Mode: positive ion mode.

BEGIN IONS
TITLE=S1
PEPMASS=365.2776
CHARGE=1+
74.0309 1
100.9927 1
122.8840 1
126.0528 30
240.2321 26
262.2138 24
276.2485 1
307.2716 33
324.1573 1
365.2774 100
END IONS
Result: Lauramidopropyl betaine, CCCCCCCCCCCC(=O)NCCC[N+](C)(C)CC(=O)[O-] or a close isomer (C19H38N2O3, [M+Na]+). (p = 0.94). RT = 208 s.
Possible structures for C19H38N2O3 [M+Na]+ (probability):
- Lauramidopropyl betaine, CCCCCCCCCCCC(=O)NCCC[N+](C)(C)CC(=O)[O-] (0.94)
- not listed (0.06)
Peak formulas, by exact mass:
- 365.2774 precursor
- 307.2716 C17H36N2NaO+ (loss of C2H2O2)
- 262.2138 C15H29NNaO+
- 240.2321 C15H30NO+
- 126.0528 C4H9NNaO2+

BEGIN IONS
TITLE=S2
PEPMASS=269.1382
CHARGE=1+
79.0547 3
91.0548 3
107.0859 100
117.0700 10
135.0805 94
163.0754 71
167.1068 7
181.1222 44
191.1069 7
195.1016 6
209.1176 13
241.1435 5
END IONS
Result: Ion formula C14H21O5+; adduct and structure open. (p = 1.00). RT = 226 s.
Peak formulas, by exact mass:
- 241.1435 C13H21O4+ (loss of CO)
- 209.1176 C12H17O3+ (loss of C2H4O2)
- 195.1016 C11H15O3+ (loss of C3H6O2)
- 191.1069 C12H15O2+ (loss of C2H6O3)
- 181.1222 C11H17O2+ (loss of C3H4O3)
- 167.1068 C10H15O2+
- 163.0754 C10H11O2+
- 135.0805 C9H11O+
- 117.0700 C9H9+
- 107.0859 C8H11+

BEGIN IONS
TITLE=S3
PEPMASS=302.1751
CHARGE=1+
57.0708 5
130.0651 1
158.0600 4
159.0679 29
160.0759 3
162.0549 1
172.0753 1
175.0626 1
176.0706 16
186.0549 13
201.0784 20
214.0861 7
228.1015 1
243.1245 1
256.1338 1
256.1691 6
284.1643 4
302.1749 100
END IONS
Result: Likely formula C18H23NO3 ([M+H]+, ion C18H24NO3+). (p = 0.98). RT = 204 s.
Peak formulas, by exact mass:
- 302.1749 precursor
- 284.1643 C18H22NO2+ (loss of H2O)
- 256.1691 C17H22NO+ (loss of CH2O2)
- 214.0861 C13H12NO2+ (loss of C5H12O)
- 201.0784 C12H11NO2+•
- 186.0549 C11H8NO2+
- 176.0706 C10H10NO2+
- 160.0759 C10H10NO+
- 159.0679 C10H9NO+•
- 158.0600 C10H8NO+
- 130.0651 C9H8N+
- 57.0708 C4H9+

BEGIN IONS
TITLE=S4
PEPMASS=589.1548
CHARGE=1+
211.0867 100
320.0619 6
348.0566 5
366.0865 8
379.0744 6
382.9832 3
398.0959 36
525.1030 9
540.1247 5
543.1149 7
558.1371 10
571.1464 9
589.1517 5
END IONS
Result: Best formula C22H21FN10O9 as [M+H]+; not identified further. RT = 207 s.
Peak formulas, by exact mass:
- 589.1517 precursor
- 571.1464 C22H20FN10O8+ (loss of H2O)
- 558.1371 C21H19FN10O8+•
- 543.1149 C20H16FN10O8+ (loss of C2H6O)
- 540.1247 C21H18N9O9+ (loss of CH4FN)
- 525.1030 C20H14FN10O7+ (loss of C2H8O2)
- 366.0865 C15H9FN9O2+
- 211.0867 C13H11N2O+

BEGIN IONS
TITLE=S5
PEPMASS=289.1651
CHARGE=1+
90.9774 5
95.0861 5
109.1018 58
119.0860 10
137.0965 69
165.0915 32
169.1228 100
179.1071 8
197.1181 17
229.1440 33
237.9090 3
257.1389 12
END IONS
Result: Likely formula C14H24O6 ([M+H]+, ion C14H25O6+). Class: Fatty Acyls. (p = 0.99). RT = 201 s.
Peak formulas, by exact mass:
- 257.1389 C13H21O5+ (loss of CH4O)
- 229.1440 C12H21O4+ (loss of C2H4O2)
- 197.1181 C11H17O3+ (loss of C3H8O3)
- 179.1071 C11H15O2+
- 169.1228 C10H17O2+
- 137.0965 C9H13O+
- 119.0860 C9H11+
- 109.1018 C8H13+
- 95.0861 C7H11+

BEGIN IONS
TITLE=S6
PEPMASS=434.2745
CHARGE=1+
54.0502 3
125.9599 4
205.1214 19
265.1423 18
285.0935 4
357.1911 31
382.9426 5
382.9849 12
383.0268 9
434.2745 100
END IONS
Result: No annotation. RT = 231 s

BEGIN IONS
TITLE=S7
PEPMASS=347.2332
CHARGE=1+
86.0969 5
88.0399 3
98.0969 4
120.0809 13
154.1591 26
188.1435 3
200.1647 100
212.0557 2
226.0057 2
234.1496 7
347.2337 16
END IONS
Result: Tentative composition C20H31N2O3+. (p = 0.57). RT = 218 s.
Peak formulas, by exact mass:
- 347.2337 precursor
- 234.1496 C14H20NO2+
- 200.1647 C11H22NO2+
- 154.1591 C10H20N+
- 120.0809 C8H10N+
- 98.0969 C6H12N+
- 86.0969 C5H12N+

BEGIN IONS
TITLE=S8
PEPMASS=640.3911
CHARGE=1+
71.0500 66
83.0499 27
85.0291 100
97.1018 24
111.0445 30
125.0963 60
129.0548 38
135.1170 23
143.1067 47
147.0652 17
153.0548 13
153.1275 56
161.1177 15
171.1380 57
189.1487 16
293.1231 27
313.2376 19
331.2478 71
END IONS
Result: Likely formula C30H54O13 ([M+NH4]+, ion C30H58NO13+). (p = 1.00). RT = 260 s.
Possible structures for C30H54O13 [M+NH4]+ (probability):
- CCCCCCCC(CC(=O)OC(CCCCC)CC(=O)O)OC1OC(C)C(O)C(O)C1OC1OC(C)C(O)C(O)C1O (0.10)
- CCCCCCCC(CC(=O)O)OC(=O)CC(CCCCC)OC1OC(C)C(O)C(O)C1OC1OC(C)C(O)C(O)C1O (0.06)
- not listed (0.84)
Peak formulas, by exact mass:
- 331.2478 C18H35O5+
- 313.2376 C18H33O4+
- 293.1231 C12H21O8+
- 189.1487 C10H21O3+
- 171.1380 C10H19O2+
- 161.1177 C8H17O3+
- 153.1275 C10H17O+
- 153.0548 C8H9O3+
- 147.0652 C6H11O4+
- 143.1067 C8H15O2+
- 135.1170 C10H15+
- 129.0548 C6H9O3+
- 125.0963 C8H13O+
- 111.0445 C6H7O2+
- 97.1018 C7H13+
- 85.0291 C4H5O2+
- 83.0499 C5H7O+
- 71.0500 C4H7O+

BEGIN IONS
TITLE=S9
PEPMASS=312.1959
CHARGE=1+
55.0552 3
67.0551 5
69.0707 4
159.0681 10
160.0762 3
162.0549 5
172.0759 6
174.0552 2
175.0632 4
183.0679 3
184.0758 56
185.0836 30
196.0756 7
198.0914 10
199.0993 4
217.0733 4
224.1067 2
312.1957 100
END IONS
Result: Formula C20H25NO2 ([M+H]+), rings plus double bonds: 9. No structure assigned. RT = 249 s.
Peak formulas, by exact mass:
- 312.1957 precursor
- 224.1067 C15H14NO+ (loss of C5H12O)
- 198.0914 C13H12NO+
- 196.0756 C13H10NO+
- 185.0836 C12H11NO+•
- 184.0758 C12H10NO+
- 174.0552 C10H8NO2+
- 172.0759 C11H10NO+
- 162.0549 C9H8NO2+
- 160.0762 C10H10NO+
- 159.0681 C10H9NO+•
- 69.0707 C5H9+
- 67.0551 C5H7+
- 55.0552 C4H7+

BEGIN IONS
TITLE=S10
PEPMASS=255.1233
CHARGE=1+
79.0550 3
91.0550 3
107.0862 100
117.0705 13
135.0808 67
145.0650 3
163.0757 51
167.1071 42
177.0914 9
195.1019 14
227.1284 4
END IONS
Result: Ion formula C13H19O5+; adduct and structure open. (p = 1.00). RT = 201 s.
Peak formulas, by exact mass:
- 195.1019 C11H15O3+ (loss of C2H4O2)
- 177.0914 C11H13O2+ (loss of C2H6O3)
- 167.1071 C10H15O2+ (loss of C3H4O3)
- 163.0757 C10H11O2+ (loss of C3H8O3)
- 135.0808 C9H11O+
- 117.0705 C9H9+
- 107.0862 C8H11+

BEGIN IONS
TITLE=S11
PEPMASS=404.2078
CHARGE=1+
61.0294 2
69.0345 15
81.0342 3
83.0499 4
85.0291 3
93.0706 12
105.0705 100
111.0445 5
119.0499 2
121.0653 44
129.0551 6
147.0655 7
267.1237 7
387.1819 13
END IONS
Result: Likely formula C22H26O6 ([M+NH4]+, ion C22H30NO6+). (p = 0.97). RT = 211 s.
Possible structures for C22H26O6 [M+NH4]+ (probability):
- Cc1ccc(C2OC3COC(c4ccc(C)cc4)OC3C(C(O)CO)O2)cc1 (0.47)
- Cc1ccc(C2OCC(C(O)C(O)C3COC(c4ccc(C)cc4)O3)O2)cc1 (0.09)
- Cc1ccccc1C1OC2COC(c3ccccc3C)OC2C(C(O)CO)O1 (0.04)
- Cc1ccc(C2OCC(C3OC(c4ccc(C)cc4)OC3C(O)CO)O2)cc1 (0.03)
- not listed (0.37)
Peak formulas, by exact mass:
- 387.1819 C22H27O6+ (loss of NH3)
- 267.1237 C14H19O5+
- 147.0655 C6H11O4+
- 129.0551 C6H9O3+
- 121.0653 C8H9O+
- 111.0445 C6H7O2+
- 105.0705 C8H9+
- 93.0706 C7H9+
- 69.0345 C4H5O+

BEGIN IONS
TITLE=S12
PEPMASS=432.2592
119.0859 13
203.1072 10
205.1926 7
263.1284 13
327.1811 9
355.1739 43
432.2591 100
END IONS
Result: Not annotated. RT = 230 s

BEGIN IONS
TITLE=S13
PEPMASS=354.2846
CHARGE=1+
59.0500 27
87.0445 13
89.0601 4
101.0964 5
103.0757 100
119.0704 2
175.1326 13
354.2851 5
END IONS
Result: Likely formula C17H36O6 ([M+NH4]+, ion C17H40NO6+). Class: Organooxygen compounds. (p = 0.95). RT = 246 s.
Possible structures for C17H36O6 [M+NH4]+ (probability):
- CCCCOCCOCCOCOCCOCCOCCCC (0.42)
- not listed (0.58)
Peak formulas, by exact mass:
- 354.2851 precursor
- 175.1326 C9H19O3+
- 103.0757 C5H11O2+
- 101.0964 C6H13O+
- 87.0445 C4H7O2+
- 59.0500 C3H7O+

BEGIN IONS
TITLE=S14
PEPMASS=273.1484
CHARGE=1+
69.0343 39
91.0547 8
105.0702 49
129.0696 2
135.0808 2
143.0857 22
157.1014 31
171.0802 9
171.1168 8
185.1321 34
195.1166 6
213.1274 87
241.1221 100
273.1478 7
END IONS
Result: Ion formula C17H21O3+; adduct and structure open. (p = 0.99). RT = 267 s.
Peak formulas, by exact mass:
- 273.1478 precursor
- 241.1221 C16H17O2+ (loss of CH4O)
- 213.1274 C15H17O+ (loss of C2H4O2)
- 195.1166 C15H15+ (loss of C2H6O3)
- 185.1321 C14H17+ (loss of C3H4O3)
- 171.1168 C13H15+
- 171.0802 C12H11O+
- 157.1014 C12H13+
- 143.0857 C11H11+
- 105.0702 C8H9+
- 91.0547 C7H7+
- 69.0343 C4H5O+

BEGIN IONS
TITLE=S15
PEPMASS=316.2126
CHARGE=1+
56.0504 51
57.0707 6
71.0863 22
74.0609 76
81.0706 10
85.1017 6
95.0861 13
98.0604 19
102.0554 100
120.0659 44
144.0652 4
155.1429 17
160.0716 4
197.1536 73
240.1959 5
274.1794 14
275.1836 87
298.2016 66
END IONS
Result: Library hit: CCCCCCCCCC(=O)CC(=O)NC(CCO)C(=O)O; C16H29NO5; [M+H]+. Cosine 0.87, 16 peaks. RT = 213 s.
Peak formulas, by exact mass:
- 298.2016 C16H28NO4+ (loss of H2O)
- 240.1959 C14H26NO2+ (loss of C2H4O3)
- 197.1536 C12H21O2+
- 155.1429 C10H19O+
- 144.0652 C6H10NO3+
- 120.0659 C4H10NO3+
- 102.0554 C4H8NO2+
- 98.0604 C5H8NO+
- 95.0861 C7H11+
- 85.1017 C6H13+
- 81.0706 C6H9+
- 74.0609 C3H8NO+
- 71.0863 C5H11+
- 57.0707 C4H9+
- 56.0504 C3H6N+

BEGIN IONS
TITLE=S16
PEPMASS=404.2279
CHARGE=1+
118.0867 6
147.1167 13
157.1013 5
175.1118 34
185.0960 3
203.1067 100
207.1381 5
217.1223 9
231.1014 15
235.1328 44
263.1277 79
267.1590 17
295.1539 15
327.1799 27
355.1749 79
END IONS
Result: Likely formula C19H30O8 ([M+NH4]+, ion C19H34NO8+). (p = 0.95). RT = 226 s.
Peak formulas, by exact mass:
- 355.1749 C18H27O7+ (loss of CH7NO)
- 327.1799 C17H27O6+ (loss of C2H7NO2)
- 295.1539 C16H23O5+
- 267.1590 C15H23O4+
- 217.1223 C14H17O2+
- 207.1381 C13H19O2+
- 203.1067 C13H15O2+
- 175.1118 C12H15O+
- 157.1013 C12H13+
- 147.1167 C11H15+

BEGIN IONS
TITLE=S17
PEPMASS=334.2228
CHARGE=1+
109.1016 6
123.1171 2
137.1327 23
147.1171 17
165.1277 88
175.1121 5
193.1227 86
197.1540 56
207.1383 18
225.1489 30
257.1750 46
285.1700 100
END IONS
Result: Likely formula C16H28O6 ([M+NH4]+, ion C16H32NO6+). Class: Fatty Acyls. (p = 0.99). RT = 239 s.
Possible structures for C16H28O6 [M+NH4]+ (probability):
- trimethyl 1,3,5-trimethylheptane-1,3,5-tricarboxylate, CCC(C)(CC(C)(CC(C)C(=O)OC)C(=O)OC)C(=O)OC (0.18)
- trimethyl decane-1,2,3-tricarboxylate, CCCCCCCC(C(=O)OC)C(CC(=O)OC)C(=O)OC (0.04)
- not listed (0.78)
Peak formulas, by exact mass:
- 285.1700 C15H25O5+ (loss of CH7NO)
- 257.1750 C14H25O4+ (loss of C2H7NO2)
- 225.1489 C13H21O3+
- 207.1383 C13H19O2+
- 197.1540 C12H21O2+
- 175.1121 C12H15O+
- 165.1277 C11H17O+
- 147.1171 C11H15+
- 137.1327 C10H17+
- 109.1016 C8H13+

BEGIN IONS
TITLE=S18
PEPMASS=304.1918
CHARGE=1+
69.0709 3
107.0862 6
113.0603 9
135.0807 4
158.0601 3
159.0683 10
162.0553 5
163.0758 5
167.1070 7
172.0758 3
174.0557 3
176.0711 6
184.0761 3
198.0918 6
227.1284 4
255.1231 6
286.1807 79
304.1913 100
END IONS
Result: Ion formula C18H26NO3+; adduct and structure open. (p = 1.00). RT = 198 s.
Peak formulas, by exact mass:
- 304.1913 precursor
- 286.1807 C18H24NO2+ (loss of H2O)
- 176.0711 C10H10NO2+
- 167.1070 C10H15O2+
- 163.0758 C10H11O2+
- 162.0553 C9H8NO2+
- 159.0683 C10H9NO+•
- 135.0807 C9H11O+
- 113.0603 C6H9O2+
- 107.0862 C8H11+

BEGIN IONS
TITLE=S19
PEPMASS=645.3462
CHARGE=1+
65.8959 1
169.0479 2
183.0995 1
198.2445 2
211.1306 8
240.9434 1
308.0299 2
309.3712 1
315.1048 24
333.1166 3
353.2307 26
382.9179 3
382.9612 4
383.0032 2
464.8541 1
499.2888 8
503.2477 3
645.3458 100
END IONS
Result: Likely formula C30H54O13 ([M+Na]+, ion C30H54NaO13+). (p = 0.96). RT = 258 s.
Possible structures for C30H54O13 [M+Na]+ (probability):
- CCCCCCCC(CC(=O)OC(CCCCC)CC(=O)O)OC1OC(C)C(O)C(O)C1OC1OC(C)C(O)C(O)C1O (0.33)
- CCCCCCC(CC(=O)O)OC(=O)CC(CCCCCC)OC1OC(C)C(O)C(O)C1OC1OC(C)C(O)C(O)C1O (0.03)
- not listed (0.64)
Peak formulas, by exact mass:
- 645.3458 precursor
- 503.2477 C22H40NaO11+
- 499.2888 C24H44NaO9+
- 353.2307 C18H34NaO5+
- 333.1166 C12H22NaO9+
- 315.1048 C12H20NaO8+
- 240.9434 C2H2NaO12+
- 211.1306 C10H20NaO3+
- 183.0995 C8H16NaO3+
- 169.0479 C6H10NaO4+

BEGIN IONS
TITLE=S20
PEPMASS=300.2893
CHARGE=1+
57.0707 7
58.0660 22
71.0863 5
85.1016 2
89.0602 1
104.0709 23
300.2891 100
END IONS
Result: Ion formula C18H38NO2+; adduct and structure open. (p = 1.00). RT = 256 s.
Possible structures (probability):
- laurcetium, CCCCCCCCCCCC[N+](C)(C)CC(=O)OCC as [M]+ (0.06)
- carboxymethyl-dimethyl-tetradecylazanium, CCCCCCCCCCCCCC[N+](C)(C)CC(=O)O as [M+H]+ (0.04)
- not listed (0.90)
Peak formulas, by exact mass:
- 300.2891 precursor
- 104.0709 C4H10NO2+
- 85.1016 C6H13+
- 71.0863 C5H11+
- 58.0660 C3H8N+
- 57.0707 C4H9+

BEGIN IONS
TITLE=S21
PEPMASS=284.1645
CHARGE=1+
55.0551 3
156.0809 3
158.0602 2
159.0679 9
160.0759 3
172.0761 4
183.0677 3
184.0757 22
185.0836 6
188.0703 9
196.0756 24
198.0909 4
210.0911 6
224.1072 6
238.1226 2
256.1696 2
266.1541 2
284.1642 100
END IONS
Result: Best formula C18H21NO2 as [M+H]+; not identified further. RT = 214 s.
Peak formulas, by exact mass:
- 284.1642 precursor
- 266.1541 C18H20NO+ (loss of H2O)
- 256.1696 C17H22NO+ (loss of CO)
- 238.1226 C16H16NO+ (loss of C2H6O)
- 224.1072 C15H14NO+ (loss of C3H8O)
- 210.0911 C14H12NO+ (loss of C4H10O)
- 198.0909 C13H12NO+ (loss of C5H10O)
- 196.0756 C13H10NO+ (loss of C5H12O)
- 188.0703 C11H10NO2+ (loss of C7H12)
- 185.0836 C12H11NO+•
- 184.0757 C12H10NO+
- 183.0677 C12H9NO+•
- 172.0761 C11H10NO+
- 160.0759 C10H10NO+
- 159.0679 C10H9NO+•
- 158.0602 C10H8NO+
- 156.0809 C11H10N+
- 55.0551 C4H7+

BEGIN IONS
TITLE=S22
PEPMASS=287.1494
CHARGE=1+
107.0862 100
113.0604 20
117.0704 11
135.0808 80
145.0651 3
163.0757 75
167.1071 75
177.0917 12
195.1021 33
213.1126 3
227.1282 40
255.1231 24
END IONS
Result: Likely formula C14H22O6 ([M+H]+, ion C14H23O6+). (p = 0.96). RT = 201 s.
Peak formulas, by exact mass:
- 255.1231 C13H19O5+ (loss of CH4O)
- 227.1282 C12H19O4+ (loss of C2H4O2)
- 195.1021 C11H15O3+ (loss of C3H8O3)
- 177.0917 C11H13O2+
- 167.1071 C10H15O2+
- 135.0808 C9H11O+
- 117.0704 C9H9+
- 113.0604 C6H9O2+
- 107.0862 C8H11+

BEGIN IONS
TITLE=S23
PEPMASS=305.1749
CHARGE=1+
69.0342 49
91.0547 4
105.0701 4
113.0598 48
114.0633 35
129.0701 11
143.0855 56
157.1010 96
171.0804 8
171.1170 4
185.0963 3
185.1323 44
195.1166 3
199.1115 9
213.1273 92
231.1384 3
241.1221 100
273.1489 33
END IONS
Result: Ion formula C18H25O4+; adduct and structure open. (p = 0.99). RT = 271 s.
Peak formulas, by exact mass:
- 273.1489 C17H21O3+ (loss of CH4O)
- 241.1221 C16H17O2+ (loss of C2H8O2)
- 213.1273 C15H17O+ (loss of C3H8O3)
- 199.1115 C14H15O+
- 185.1323 C14H17+
- 171.0804 C12H11O+
- 157.1010 C12H13+
- 143.0855 C11H11+
- 129.0701 C10H9+
- 113.0598 C6H9O2+
- 105.0701 C8H9+
- 69.0342 C4H5O+

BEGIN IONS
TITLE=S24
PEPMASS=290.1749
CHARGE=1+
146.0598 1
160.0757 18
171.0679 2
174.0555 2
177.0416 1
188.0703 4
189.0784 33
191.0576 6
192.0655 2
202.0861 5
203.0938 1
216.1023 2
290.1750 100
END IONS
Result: Ion formula C17H24NO3+; adduct and structure open. (p = 1.00). RT = 205 s.
Peak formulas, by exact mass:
- 290.1750 precursor
- 216.1023 C13H14NO2+ (loss of C4H10O)
- 202.0861 C12H12NO2+ (loss of C5H12O)
- 192.0655 C10H10NO3+ (loss of C7H14)
- 191.0576 C10H9NO3+•
- 189.0784 C11H11NO2+•
- 188.0703 C11H10NO2+
- 174.0555 C10H8NO2+
- 160.0757 C10H10NO+

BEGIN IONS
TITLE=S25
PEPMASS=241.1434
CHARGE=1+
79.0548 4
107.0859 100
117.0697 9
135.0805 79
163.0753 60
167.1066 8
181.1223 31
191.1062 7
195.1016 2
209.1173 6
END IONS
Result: Ion formula C13H21O4+; adduct and structure open. (p = 0.99). RT = 221 s.
Peak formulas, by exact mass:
- 209.1173 C12H17O3+ (loss of CH4O)
- 191.1062 C12H15O2+ (loss of CH6O2)
- 181.1223 C11H17O2+ (loss of C2H4O2)
- 167.1066 C10H15O2+ (loss of C3H6O2)
- 163.0753 C10H11O2+ (loss of C3H10O2)
- 135.0805 C9H11O+
- 117.0697 C9H9+
- 107.0859 C8H11+

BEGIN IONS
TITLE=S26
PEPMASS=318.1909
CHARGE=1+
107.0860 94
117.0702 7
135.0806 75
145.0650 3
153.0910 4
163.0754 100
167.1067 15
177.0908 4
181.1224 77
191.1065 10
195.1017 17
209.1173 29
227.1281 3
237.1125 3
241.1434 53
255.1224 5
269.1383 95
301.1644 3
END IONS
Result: Ion formula C15H28NO6+; adduct and structure open. (p = 0.96). RT = 220 s.
Peak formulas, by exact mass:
- 269.1383 C14H21O5+ (loss of CH7NO)
- 255.1224 C13H19O5+ (loss of C2H9NO)
- 241.1434 C13H21O4+ (loss of C2H7NO2)
- 209.1173 C12H17O3+
- 191.1065 C12H15O2+
- 181.1224 C11H17O2+
- 167.1067 C10H15O2+
- 163.0754 C10H11O2+
- 135.0806 C9H11O+
- 117.0702 C9H9+
- 107.0860 C8H11+

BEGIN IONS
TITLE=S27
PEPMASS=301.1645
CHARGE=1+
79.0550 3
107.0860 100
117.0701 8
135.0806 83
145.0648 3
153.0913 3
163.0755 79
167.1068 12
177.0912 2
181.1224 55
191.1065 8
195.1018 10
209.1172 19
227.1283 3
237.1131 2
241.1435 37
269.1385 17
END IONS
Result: Likely formula C15H24O6 ([M+H]+, ion C15H25O6+). (p = 0.96). RT = 220 s.
Peak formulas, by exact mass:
- 269.1385 C14H21O5+ (loss of CH4O)
- 241.1435 C13H21O4+ (loss of C2H4O2)
- 209.1172 C12H17O3+ (loss of C3H8O3)
- 195.1018 C11H15O3+
- 191.1065 C12H15O2+
- 181.1224 C11H17O2+
- 167.1068 C10H15O2+
- 163.0755 C10H11O2+
- 135.0806 C9H11O+
- 117.0701 C9H9+
- 107.0860 C8H11+

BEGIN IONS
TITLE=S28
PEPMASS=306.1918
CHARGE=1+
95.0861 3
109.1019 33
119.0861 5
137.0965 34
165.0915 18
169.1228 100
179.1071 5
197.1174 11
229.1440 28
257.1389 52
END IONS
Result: Likely formula C14H24O6 ([M+NH4]+, ion C14H28NO6+). (p = 1.00). RT = 202 s.
Peak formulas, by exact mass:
- 257.1389 C13H21O5+ (loss of CH7NO)
- 229.1440 C12H21O4+ (loss of C2H7NO2)
- 197.1174 C11H17O3+
- 179.1071 C11H15O2+
- 169.1228 C10H17O2+
- 165.0915 C10H13O2+
- 137.0965 C9H13O+
- 119.0861 C9H11+
- 109.1019 C8H13+

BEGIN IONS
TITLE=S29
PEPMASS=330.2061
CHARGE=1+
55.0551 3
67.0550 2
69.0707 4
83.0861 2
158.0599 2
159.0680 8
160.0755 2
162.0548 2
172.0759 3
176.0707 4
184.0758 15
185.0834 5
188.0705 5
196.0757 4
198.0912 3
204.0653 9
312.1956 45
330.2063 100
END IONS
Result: Formula C20H27NO3 ([M+H]+), rings plus double bonds: 8. No structure assigned. RT = 221 s.
Peak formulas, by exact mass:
- 330.2063 precursor
- 312.1956 C20H26NO2+ (loss of H2O)
- 204.0653 C11H10NO3+
- 198.0912 C13H12NO+
- 188.0705 C11H10NO2+
- 185.0834 C12H11NO+•
- 184.0758 C12H10NO+
- 176.0707 C10H10NO2+
- 172.0759 C11H10NO+
- 160.0755 C10H10NO+
- 159.0680 C10H9NO+•
- 158.0599 C10H8NO+
- 83.0861 C6H11+
- 69.0707 C5H9+
- 67.0550 C5H7+
- 55.0551 C4H7+

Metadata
Organism or sample type: Pseudomonas aeruginosa
Instrument: Q Exactive Focus
Preparation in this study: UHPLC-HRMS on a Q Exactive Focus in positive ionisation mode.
Run details: genotype: M1 mutant; method: UHPLC-HRMS Q Exactive Focus positive mode; strain: PA14
Study: PA M1 PA14 dataset workshop material
Tags: workshop, pseudomonas aeruginosa
Accession: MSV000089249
